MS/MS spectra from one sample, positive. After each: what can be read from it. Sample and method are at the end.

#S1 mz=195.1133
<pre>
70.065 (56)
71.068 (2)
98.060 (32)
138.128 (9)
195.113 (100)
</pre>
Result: Peaks explained: 98.060 C5H8NO+, 70.065 C4H8N+. Composition C10H15N2O2+; not identified further. tR 6.2 min.

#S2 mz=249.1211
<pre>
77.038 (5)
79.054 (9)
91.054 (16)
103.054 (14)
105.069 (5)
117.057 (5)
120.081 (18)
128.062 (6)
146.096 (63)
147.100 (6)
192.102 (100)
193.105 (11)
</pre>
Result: C11H18N2NaO3+; most likely C11H18N2O3 as [M+Na]+. No structure assigned. This ion alone may not settle the call. tR 6.9 min.

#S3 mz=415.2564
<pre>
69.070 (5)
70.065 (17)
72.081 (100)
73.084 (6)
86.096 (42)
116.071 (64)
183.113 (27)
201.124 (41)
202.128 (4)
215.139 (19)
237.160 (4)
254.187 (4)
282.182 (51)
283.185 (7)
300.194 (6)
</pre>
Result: C19H35N4O6+; most likely C19H34N4O6 as [M+H]+. No structure assigned. tR 7.1 min.
Candidates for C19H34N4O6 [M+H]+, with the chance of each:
- CCC(C)C(N)C(=O)NC(CO)C(=O)NC(C(=O)N1CCCC1C(=O)O)C(C)C (in silico), p=16%
- none of these, p=84%

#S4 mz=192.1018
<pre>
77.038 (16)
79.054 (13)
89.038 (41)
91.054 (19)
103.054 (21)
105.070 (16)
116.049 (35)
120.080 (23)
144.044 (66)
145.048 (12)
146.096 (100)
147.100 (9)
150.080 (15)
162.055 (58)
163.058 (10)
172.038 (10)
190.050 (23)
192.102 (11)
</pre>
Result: Peaks explained: 162.055 C9H8NO2+, 146.096 C10H12N+, 144.044 C9H6NO+, 89.038 C7H5+. Composition C11H14NO2+; not identified further. tR 6.7 min.

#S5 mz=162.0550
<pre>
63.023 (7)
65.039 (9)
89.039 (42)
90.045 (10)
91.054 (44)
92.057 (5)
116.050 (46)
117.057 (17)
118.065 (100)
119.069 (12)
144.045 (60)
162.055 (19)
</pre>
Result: Indole-3-carboxylic acid, C9H7NO2, [M+H]+, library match (level 2). SMILES c1[nH]c2ccccc2c1C(=O)O. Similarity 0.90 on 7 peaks. tR 8.6 min.

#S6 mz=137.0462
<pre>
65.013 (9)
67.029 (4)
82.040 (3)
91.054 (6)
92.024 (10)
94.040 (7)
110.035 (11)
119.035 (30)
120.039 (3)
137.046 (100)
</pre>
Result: Main product ions: 119.035 C5H3N4+, 110.035 C4H4N3O+, 92.024 C4H2N3+. C5H5N4O+; most likely C5H4N4O as [M+H]+. No structure assigned. tR 6.3 min.

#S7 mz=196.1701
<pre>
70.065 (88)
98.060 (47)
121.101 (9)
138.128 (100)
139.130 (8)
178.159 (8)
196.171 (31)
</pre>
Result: Composition C12H22NO+; not identified further. tR 6.2 min.

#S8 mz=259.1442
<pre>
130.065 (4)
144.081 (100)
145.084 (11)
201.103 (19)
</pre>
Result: Fragment formulas: 201.103 C12H13N2O+, 144.081 C10H10N+. C15H19N2O2+; most likely C15H18N2O2 as [M+H]+. No structure assigned. Likely class: Indoles and derivatives. tR 7.9 min.

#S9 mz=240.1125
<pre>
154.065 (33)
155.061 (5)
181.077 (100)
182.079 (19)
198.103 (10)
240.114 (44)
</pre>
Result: C14H14N3O+; most likely C14H13N3O as [M+H]+. No structure assigned. tR 7.8 min.
Candidates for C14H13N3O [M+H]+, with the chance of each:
- CC(=O)NCc1nccc2c1[nH]c1ccccc12 (in silico), p=17%
- N-[3-(5-cyano-1H-indol-3-yl)prop-2-enyl]acetamide, CC(=O)NCC=Cc1c[nH]c2ccc(C#N)cc12, p=4%
- none of these, p=79%

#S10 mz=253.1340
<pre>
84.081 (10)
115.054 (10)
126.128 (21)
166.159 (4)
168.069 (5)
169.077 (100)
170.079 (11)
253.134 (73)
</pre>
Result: C16H17N2O+; most likely C16H16N2O as [M+H]+. No structure assigned. tR 8.7 min.

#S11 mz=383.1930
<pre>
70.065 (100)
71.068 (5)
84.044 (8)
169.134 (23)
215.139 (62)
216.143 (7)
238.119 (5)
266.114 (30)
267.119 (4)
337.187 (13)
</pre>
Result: Fragments: 266.114 C12H16N3O4+, 215.139 C10H19N2O3+, 70.065 C4H8N+. C17H27N4O6+; most likely C17H26N4O6 as [M+H]+. No structure assigned. tR 6.9 min.
Candidates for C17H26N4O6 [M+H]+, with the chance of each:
- CC(C)C(NC(=O)C1CCCN1C(=O)CNC(=O)C1CCC(=O)N1)C(=O)O (in silico), p=20%
- none of these, p=80%

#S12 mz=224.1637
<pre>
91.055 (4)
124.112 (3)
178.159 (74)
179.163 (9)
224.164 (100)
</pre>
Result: Composition C13H22NO2+; not identified further. tR 7.8 min.

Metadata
The study covers: Alphaproteobacteria, Gammaproteobacteria, Epsilonproteobacteria, Rubrobacteridae
Acquired on: maXis
Preparation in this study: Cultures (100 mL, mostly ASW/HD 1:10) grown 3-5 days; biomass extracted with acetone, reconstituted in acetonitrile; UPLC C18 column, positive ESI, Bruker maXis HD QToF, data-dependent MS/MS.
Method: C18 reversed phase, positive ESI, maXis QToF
Extract: acetone extract of biomass
Material: bacterial cells
Title: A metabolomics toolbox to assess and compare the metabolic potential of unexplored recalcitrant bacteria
